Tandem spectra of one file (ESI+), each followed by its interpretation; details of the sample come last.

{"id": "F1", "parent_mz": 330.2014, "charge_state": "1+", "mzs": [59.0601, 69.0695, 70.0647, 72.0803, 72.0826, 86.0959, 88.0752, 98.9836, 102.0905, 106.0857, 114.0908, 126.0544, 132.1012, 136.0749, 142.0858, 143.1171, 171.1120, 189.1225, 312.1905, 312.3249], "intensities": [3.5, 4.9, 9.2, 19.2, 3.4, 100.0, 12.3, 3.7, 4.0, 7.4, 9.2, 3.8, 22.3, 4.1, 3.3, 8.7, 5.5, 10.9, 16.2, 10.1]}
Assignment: C15H28N3O5+; most likely C15H27N3O5 as [M+H]+. No structure assigned. (p = 0.96). Retention time: 2.6 min. Energy setting: 35.
Peaks: 69.0695 C5H9+; 70.0647 C4H8N+; 72.0803 C4H10N+; 86.0959 C5H12N+; 88.0752 C4H10NO+; 106.0857 C4H12NO2+; 114.0908 C6H12NO+; 132.1012 C6H14NO2+; 136.0749 C8H10NO+; 143.1171 C7H15N2O+; 171.1120 C8H15N2O2+; 189.1225 C8H17N2O3+; 312.1905 C15H26N3O4+ loss of H2O

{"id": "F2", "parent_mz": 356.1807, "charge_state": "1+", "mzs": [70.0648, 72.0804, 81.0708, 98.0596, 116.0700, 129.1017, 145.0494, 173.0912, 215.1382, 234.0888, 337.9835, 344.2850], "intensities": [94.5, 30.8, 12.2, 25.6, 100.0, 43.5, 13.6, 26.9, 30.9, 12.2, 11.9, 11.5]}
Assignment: Tentative composition C16H26N3O6+. (p = 0.68). Retention time: 2.6 min. Energy setting: 35.
Peaks: 70.0648 C4H8N+; 72.0804 C4H10N+; 98.0596 C5H8NO+; 116.0700 C5H10NO2+; 129.1017 C6H13N2O+; 145.0494 C6H9O4+; 173.0912 C7H13N2O3+; 215.1382 C10H19N2O3+

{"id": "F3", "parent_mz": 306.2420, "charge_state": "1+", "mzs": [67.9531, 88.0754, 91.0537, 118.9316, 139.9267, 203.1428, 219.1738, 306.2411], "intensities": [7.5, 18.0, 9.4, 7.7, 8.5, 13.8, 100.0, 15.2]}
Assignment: Ion formula C19H32NO2+; adduct and structure open. Likely class: Benzene and substituted derivatives. (p = 1.00). Retention time: 2.7 min. Energy setting: 35.
Peaks: 88.0754 C4H10NO+; 91.0537 C7H7+; 203.1428 C14H19O+; 219.1738 C15H23O+ loss of C4H9NO; 306.2411 precursor

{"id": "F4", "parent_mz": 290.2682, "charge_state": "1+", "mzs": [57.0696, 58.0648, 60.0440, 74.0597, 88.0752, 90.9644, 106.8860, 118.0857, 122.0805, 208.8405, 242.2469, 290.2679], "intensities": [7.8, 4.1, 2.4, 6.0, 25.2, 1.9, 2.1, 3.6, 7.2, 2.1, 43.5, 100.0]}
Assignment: Ion formula C16H36NO3+; adduct and structure open. Likely class: Organonitrogen compounds. Possibly formed in the source. (p = 0.99). Retention time: 2.7 min. Energy setting: 35.
Peaks: 57.0696 C4H9+; 58.0648 C3H8N+; 60.0440 C2H6NO+; 74.0597 C3H8NO+; 88.0752 C4H10NO+; 118.0857 C5H12NO2+; 122.0805 C4H12NO3+; 242.2469 C15H32NO+ loss of CH4O2; 290.2679 precursor

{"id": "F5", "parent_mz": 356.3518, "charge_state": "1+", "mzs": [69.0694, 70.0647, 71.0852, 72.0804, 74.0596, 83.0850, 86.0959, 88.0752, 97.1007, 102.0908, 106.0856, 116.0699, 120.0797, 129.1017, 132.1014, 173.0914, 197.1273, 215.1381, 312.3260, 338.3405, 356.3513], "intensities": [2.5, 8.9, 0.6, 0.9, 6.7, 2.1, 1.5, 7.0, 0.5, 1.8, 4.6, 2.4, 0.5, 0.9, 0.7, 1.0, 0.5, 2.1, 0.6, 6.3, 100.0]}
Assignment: Tentative composition C22H46NO2+. (p = 0.65). Retention time: 2.6 min. Energy setting: 35.
Ranked candidates for C22H45NO2 [M+H]+: n-oleyldiethanolamine, CCCCCCCCC=CCCCCCCCCN(CCO)CCO (43%); not listed (57%)
Peaks: 69.0694 C5H9+; 70.0647 C4H8N+; 71.0852 C5H11+; 72.0804 C4H10N+; 74.0596 C3H8NO+; 83.0850 C6H11+; 86.0959 C5H12N+; 88.0752 C4H10NO+; 97.1007 C7H13+; 102.0908 C5H12NO+; 106.0856 C4H12NO2+; 116.0699 C5H10NO2+; 132.1014 C6H14NO2+; 338.3405 C22H44NO+ loss of H2O; 356.3513 precursor

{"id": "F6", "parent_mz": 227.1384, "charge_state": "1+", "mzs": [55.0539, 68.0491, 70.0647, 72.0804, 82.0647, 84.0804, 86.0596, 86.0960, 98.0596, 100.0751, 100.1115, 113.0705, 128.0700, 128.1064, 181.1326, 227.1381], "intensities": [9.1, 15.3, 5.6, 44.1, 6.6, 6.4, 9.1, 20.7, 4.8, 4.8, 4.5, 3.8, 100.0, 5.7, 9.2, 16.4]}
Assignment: Ion formula C11H19N2O3+; adduct and structure open. (p = 1.00). Retention time: 2.6 min. Energy setting: 35.
Peaks: 55.0539 C4H7+; 68.0491 C4H6N+; 70.0647 C4H8N+; 72.0804 C4H10N+; 82.0647 C5H8N+; 84.0804 C5H10N+; 86.0596 C4H8NO+; 86.0960 C5H12N+; 98.0596 C5H8NO+; 100.0751 C5H10NO+; 100.1115 C6H14N+; 128.0700 C6H10NO2+ loss of C5H9NO; 128.1064 C7H14NO+ loss of C4H5NO2; 181.1326 C10H17N2O+ loss of CH2O2; 227.1381 precursor

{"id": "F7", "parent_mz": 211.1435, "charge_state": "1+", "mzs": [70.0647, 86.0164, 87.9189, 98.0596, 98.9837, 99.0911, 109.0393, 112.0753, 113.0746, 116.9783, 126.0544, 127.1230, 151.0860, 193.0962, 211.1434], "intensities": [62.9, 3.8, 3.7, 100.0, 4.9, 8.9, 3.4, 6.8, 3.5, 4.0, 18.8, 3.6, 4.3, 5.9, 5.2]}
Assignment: Ion formula C11H19N2O2+; adduct and structure open. Likely class: Carboxylic acids and derivatives. (p = 1.00). Retention time: 2.6 min. Energy setting: 35.
Peaks: 70.0647 C4H8N+; 98.0596 C5H8NO+; 99.0911 C5H11N2+; 112.0753 C6H10NO+ loss of C5H9NO; 126.0544 C6H8NO2+ loss of C5H11N; 151.0860 C8H11N2O+ loss of C3H8O; 211.1434 precursor

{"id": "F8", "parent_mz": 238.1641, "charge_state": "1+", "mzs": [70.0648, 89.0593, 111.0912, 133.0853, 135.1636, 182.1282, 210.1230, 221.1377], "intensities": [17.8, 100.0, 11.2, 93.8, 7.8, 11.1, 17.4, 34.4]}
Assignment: Ion formula C10H24NO5+; adduct and structure open. Likely class: Organooxygen compounds. (p = 1.00). Retention time: 2.5 min. Energy setting: 35.
Peaks: 89.0593 C4H9O2+; 133.0853 C6H13O3+; 221.1377 C10H21O5+ loss of NH3

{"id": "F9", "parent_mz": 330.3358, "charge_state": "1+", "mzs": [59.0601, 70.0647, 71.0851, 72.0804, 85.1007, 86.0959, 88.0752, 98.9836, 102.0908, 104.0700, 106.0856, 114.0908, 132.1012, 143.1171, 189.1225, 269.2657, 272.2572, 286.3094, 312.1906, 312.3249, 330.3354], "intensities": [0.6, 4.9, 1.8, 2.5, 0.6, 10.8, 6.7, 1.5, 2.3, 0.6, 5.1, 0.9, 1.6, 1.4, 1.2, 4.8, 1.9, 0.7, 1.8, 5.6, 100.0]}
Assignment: Ion formula C20H44NO2+; adduct and structure open. (p = 0.98). Retention time: 2.6 min. Energy setting: 35.
Peaks: 71.0851 C5H11+; 85.1007 C6H13+; 272.2572 C16H34NO2+ loss of C4H10; 286.3094 C18H40NO+ loss of C2H4O; 312.3249 C20H42NO+ loss of H2O; 330.3354 precursor

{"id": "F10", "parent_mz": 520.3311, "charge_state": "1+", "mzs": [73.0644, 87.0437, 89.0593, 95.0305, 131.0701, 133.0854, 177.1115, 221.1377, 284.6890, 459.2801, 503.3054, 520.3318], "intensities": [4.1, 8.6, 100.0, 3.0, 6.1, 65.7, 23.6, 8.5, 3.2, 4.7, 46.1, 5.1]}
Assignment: C22H46O12, seen as [M+NH4]+. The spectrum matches undecaethylene glycol, OCCOCCOCCOCCOCCOCCOCCOCCOCCOCCOCCO (MSI level 2). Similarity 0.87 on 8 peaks. Retention time: 2.6 min. Energy setting: 35.
Peaks: 73.0644 C4H9O+; 87.0437 C4H7O2+; 89.0593 C4H9O2+ (*CCOCCO); 131.0701 C6H11O3+; 133.0854 C6H13O3+ (*CCOCCOCCO); 177.1115 C8H17O4+ (*CCOCCOCCOCCO); 221.1377 C10H21O5+ (*CCOCCOCCOCCOCCO); 520.3318 precursor

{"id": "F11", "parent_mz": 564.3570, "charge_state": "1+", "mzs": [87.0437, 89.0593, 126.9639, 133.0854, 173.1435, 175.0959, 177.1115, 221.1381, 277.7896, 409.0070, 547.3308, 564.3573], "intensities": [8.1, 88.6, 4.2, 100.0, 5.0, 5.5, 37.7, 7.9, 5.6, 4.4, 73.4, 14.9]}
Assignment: Level 3: C24H50O13 | [M+NH4]+ | dodecaethylene glycol or isomer | OCCOCCOCCOCCOCCOCCOCCOCCOCCOCCOCCOCCO. Class: Organooxygen compounds. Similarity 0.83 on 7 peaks. Retention time: 2.6 min. Energy setting: 35.
Peaks: 87.0437 C4H7O2+; 89.0593 C4H9O2+; 133.0854 C6H13O3+; 175.0959 C8H15O4+; 177.1115 C8H17O4+; 221.1381 C10H21O5+; 547.3308 C24H51O13+ loss of NH3; 564.3573 precursor

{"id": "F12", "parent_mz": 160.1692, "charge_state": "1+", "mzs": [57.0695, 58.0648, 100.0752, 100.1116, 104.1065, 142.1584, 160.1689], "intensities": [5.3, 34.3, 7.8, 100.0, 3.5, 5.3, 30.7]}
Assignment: C9H22NO+; most likely C9H21NO as [M+H]+. No structure assigned. (p = 0.98). Retention time: 2.6 min. Energy setting: 35.
Ranked candidates for C9H21NO [M+H]+: 4-[butyl(methyl)amino]butan-2-ol, CCCCN(C)CCC(C)O (in silico) (15%); not listed (85%)
Peaks: 57.0695 C4H9+; 58.0648 C3H8N+; 100.1116 C6H14N+ loss of C3H8O; 142.1584 C9H20N+ loss of H2O; 160.1689 precursor

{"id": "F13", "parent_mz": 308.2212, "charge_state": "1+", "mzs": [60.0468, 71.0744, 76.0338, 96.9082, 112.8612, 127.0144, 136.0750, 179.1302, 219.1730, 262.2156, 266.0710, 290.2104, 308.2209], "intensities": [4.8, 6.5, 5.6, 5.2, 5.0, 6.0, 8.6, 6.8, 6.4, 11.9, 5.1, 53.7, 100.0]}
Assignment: Ion formula C18H30NO3+; adduct and structure open. (p = 1.00). Retention time: 2.6 min. Energy setting: 35.
Ranked candidates for C18H29NO3 [M+H]+: O=C(O)CC1(CN2CC3(CCCCC3)CC2=O)CCCCC1 (13%); CCCCCCCCCNC(Cc1ccc(O)cc1)C(=O)O (9%); CCCCCCCCCCCNc1cc(C(=O)O)ccc1O (3%); not listed (75%)
Peaks: 136.0750 C8H10NO+; 179.1302 C11H17NO+•; 219.1730 C15H23O+ loss of C3H7NO2; 262.2156 C17H28NO+ loss of CH2O2; 290.2104 C18H28NO2+ loss of H2O; 308.2209 precursor

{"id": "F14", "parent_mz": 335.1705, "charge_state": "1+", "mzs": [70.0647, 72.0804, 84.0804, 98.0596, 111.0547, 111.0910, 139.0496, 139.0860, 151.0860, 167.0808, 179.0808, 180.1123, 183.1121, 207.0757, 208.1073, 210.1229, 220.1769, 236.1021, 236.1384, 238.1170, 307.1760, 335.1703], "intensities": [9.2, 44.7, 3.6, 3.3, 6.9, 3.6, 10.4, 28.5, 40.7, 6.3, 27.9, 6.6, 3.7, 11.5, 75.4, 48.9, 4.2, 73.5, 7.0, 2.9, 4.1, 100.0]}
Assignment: C16H23N4O4+; most likely C16H22N4O4 as [M+H]+. No structure assigned. (p = 0.94). Retention time: 2.6 min. Energy setting: 35.
Peaks: 70.0647 C4H8N+; 72.0804 C4H10N+; 84.0804 C5H10N+; 98.0596 C5H8NO+; 111.0547 C5H7N2O+; 111.0910 C6H11N2+; 139.0496 C6H7N2O2+; 139.0860 C7H11N2O+; 151.0860 C8H11N2O+; 167.0808 C8H11N2O2+; 179.0808 C9H11N2O2+; 180.1123 C9H14N3O+; 183.1121 C9H15N2O2+; 207.0757 C10H11N2O3+; 208.1073 C10H14N3O2+; 210.1229 C10H16N3O2+; 236.1021 C11H14N3O3+ loss of C5H9NO; 236.1384 C12H18N3O2+ loss of C4H5NO2; 307.1760 C15H23N4O3+ loss of CO; 335.1703 precursor

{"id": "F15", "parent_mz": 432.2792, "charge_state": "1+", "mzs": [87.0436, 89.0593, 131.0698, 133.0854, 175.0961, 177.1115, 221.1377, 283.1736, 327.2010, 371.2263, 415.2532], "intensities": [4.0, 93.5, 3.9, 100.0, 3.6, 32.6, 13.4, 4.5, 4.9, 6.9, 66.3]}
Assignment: [M+NH4]+ of C18H38O10: Nonaethylene glycol, OCCOCCOCCOCCOCCOCCOCCOCCOCCO, or an isomer much like it. Likely class: Organooxygen compounds. (p = 0.94). Retention time: 2.6 min. Energy setting: 35.
Ranked candidates for C18H38O10 [M+NH4]+: Nonaethylene glycol, OCCOCCOCCOCCOCCOCCOCCOCCOCCO (44%); not listed (56%)
Peaks: 87.0436 C4H7O2+; 89.0593 C4H9O2+; 133.0854 C6H13O3+; 177.1115 C8H17O4+; 221.1377 C10H21O5+; 283.1736 C12H27O7+; 371.2263 C16H35O9+ loss of C2H7NO

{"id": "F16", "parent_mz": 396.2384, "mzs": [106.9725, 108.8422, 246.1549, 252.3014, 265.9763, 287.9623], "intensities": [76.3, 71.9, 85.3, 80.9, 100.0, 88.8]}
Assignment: Unassigned. Retention time: 2.6 min. Energy setting: 35.

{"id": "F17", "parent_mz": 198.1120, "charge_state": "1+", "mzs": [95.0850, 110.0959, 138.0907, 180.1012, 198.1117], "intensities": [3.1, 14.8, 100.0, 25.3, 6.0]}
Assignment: C10H16NO3+; most likely C10H15NO3 as [M+H]+. No structure assigned. (p = 0.96). Retention time: 2.6 min. Energy setting: 35.
Peaks: 110.0959 C7H12N+ loss of C3H4O3; 138.0907 C8H12NO+ loss of C2H4O2; 180.1012 C10H14NO2+ loss of H2O; 198.1117 precursor

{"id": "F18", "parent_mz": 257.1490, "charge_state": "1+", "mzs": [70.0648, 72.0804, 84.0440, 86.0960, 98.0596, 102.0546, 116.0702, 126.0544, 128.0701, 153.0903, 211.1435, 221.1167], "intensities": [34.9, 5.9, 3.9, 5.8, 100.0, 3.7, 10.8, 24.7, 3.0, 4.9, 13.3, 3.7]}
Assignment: C12H21N2O4+; most likely C12H20N2O4 as [M+H]+. No structure assigned. Likely class: Carboxylic acids and derivatives. (p = 0.87). Retention time: 2.6 min. Energy setting: 35.
Ranked candidates for C12H20N2O4 [M+H]+: CCC(C)C(NC(=O)CN1CCCC1=O)C(=O)O (16%); CCC(C)C(NC(=O)C1CCCN1C=O)C(=O)O (in silico) (12%); not listed (72%)
Peaks: 70.0648 C4H8N+; 72.0804 C4H10N+; 86.0960 C5H12N+; 98.0596 C5H8NO+; 116.0702 C5H10NO2+; 126.0544 C6H8NO2+; 153.0903 C9H13O2+; 211.1435 C11H19N2O2+ loss of CH2O2

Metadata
Organism or sample type: Homo sapiens
Acquired on: Obitrap ID-X Tribrid
Run details: material: tibial bone; time: 790 days post-mortem; clinical group: deceased body donor; decomposition stage: Skeletonised; method: HILIC, positive ESI, metabolomics
Study: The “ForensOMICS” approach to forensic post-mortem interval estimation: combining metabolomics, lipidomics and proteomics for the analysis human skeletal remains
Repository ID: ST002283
